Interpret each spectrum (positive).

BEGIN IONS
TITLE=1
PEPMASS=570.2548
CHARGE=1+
93.070 8 C7H9+
95.050 5 C6H7O+
103.055 2
105.070 2
121.065 31 C8H9O+
123.044 6 C7H7O2+
131.049 7 C9H7O+
147.893 2
149.060 100 C9H9O2+
167.070 73 C9H11O3+
223.112 3
257.848 3
269.117 4
286.918 2
297.112 3
315.122 6 C18H19O5+
506.097 3
527.762 3
END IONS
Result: C27H40NO12+; most likely C27H36O12 as [M+NH4]+. No structure assigned. (p = 0.98). Observed at 3.1 min.

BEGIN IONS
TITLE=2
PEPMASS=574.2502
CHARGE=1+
93.070 2
121.065 6 C8H9O+
133.065 7 C9H9O+
149.059 15 C9H9O2+
161.060 70 C10H9O2+
167.070 8 C9H11O3+
193.086 100 C11H13O3+
211.096 5 C11H15O4+
337.726 3
337.764 3
403.024 2
END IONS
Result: C26H40NO13+; most likely C26H36O13 as [M+NH4]+. No structure assigned. (p = 0.98). Observed at 3.5 min.

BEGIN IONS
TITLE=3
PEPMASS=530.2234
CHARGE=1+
93.070 15 C7H9+
95.050 3
103.055 3
105.070 4 C8H9+
107.050 3
119.050 3
121.065 30 C8H9O+
123.045 4 C7H7O2+
127.040 4
131.049 38 C9H7O+
139.075 2
148.076 3
149.060 100 C9H9O2+
166.087 4
167.070 31 C9H11O3+
173.045 3
184.098 4 C9H14NO3+
191.056 4 C7H11O6+
251.108 3
293.103 3
297.113 5
333.003 2
END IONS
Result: C24H36NO12+; most likely C24H32O12 as [M+NH4]+. No structure assigned. (p = 1.00). Observed at 2.4 min.

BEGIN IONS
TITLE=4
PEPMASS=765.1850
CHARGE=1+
185.042 3
216.256 2
308.030 3
309.037 4
314.028 2
317.084 100 C11H18NaO9+
471.088 13 C21H20NaO11+
509.372 2
603.132 38 C26H28NaO15+
623.654 2
747.043 3
765.184 59 C32H38NaO20+ (precursor)
END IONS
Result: C32H38NaO20+; most likely C32H38O20 as [M+Na]+. No structure assigned. (p = 0.99). Observed at 3.4 min.
Possible structures for C32H38O20 [M+Na]+ (probability): O=c1c(OC2OC(CO)C(O)C(O)C2OC2OCC(O)C(O)C2O)c(-c2ccc(O)cc2)oc2cc(OC3OC(CO)C(O)C(O)C3O)cc(O)c12 0.15; not listed 0.85

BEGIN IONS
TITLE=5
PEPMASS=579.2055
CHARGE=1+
87.933 1
96.982 1
103.921 1
111.051 1
161.060 1 C10H9O2+
185.042 1 C6H10NaO5+
193.086 1 C11H13O3+
207.063 2 C9H12NaO4+
215.068 6 C11H12NaO3+
217.083 1 C11H14NaO3+
225.073 1 C9H14NaO5+
317.326 1
341.128 1
379.135 1 C17H24NaO8+
395.130 15 C17H24NaO9+
395.178 1
397.928 1
416.145 3 C20H25NaO8+•
417.152 12 C20H26NaO8+
579.204 100 C26H36NaO13+ (precursor)
END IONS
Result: C26H36NaO13+; most likely C26H36O13 as [M+Na]+. No structure assigned. (p = 0.96). Observed at 3.7 min.

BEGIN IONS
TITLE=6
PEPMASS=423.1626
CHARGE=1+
207.063 16 C9H12NaO4+
221.078 1
225.073 1
239.089 25 C10H16NaO5+
391.136 30 C18H24NaO8+ (loss of CH4O)
405.152 1 C19H26NaO8+ (loss of H2O)
423.162 100 C19H28NaO9+ (precursor)
END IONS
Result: C19H28NaO9+; most likely C19H28O9 as [M+Na]+. No structure assigned. (p = 0.93). Observed at 2.7 min.

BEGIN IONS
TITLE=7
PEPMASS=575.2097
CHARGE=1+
207.063 14 C9H12NaO4+
391.136 100 C18H24NaO8+
575.210 88 C27H36NaO12+ (precursor)
END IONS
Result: C27H36NaO12+; most likely C27H36O12 as [M+Na]+. No structure assigned. (p = 0.97). Observed at 3.3 min.

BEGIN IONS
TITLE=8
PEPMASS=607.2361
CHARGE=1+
207.063 17 C9H12NaO4+
225.074 2
239.089 7 C10H16NaO5+
391.136 83 C18H24NaO8+
405.152 2
409.146 2
423.162 79 C19H28NaO9+
575.210 29 C27H36NaO12+ (loss of CH4O)
607.236 100 C28H40NaO13+ (precursor)
END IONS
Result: C28H40NaO13+; most likely C28H40O13 as [M+Na]+. No structure assigned. (p = 0.96). Observed at 3.1 min.

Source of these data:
Species: Aucuba japonica
MS platform: Orbitrap Fusion
Study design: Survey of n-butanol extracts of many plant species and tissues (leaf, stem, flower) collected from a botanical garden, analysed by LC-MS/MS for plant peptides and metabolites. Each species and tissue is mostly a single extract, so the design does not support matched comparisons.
Setting: botanical garden, adult live plants
Material: leaf
Title: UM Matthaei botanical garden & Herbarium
Keywords: Plant peptides
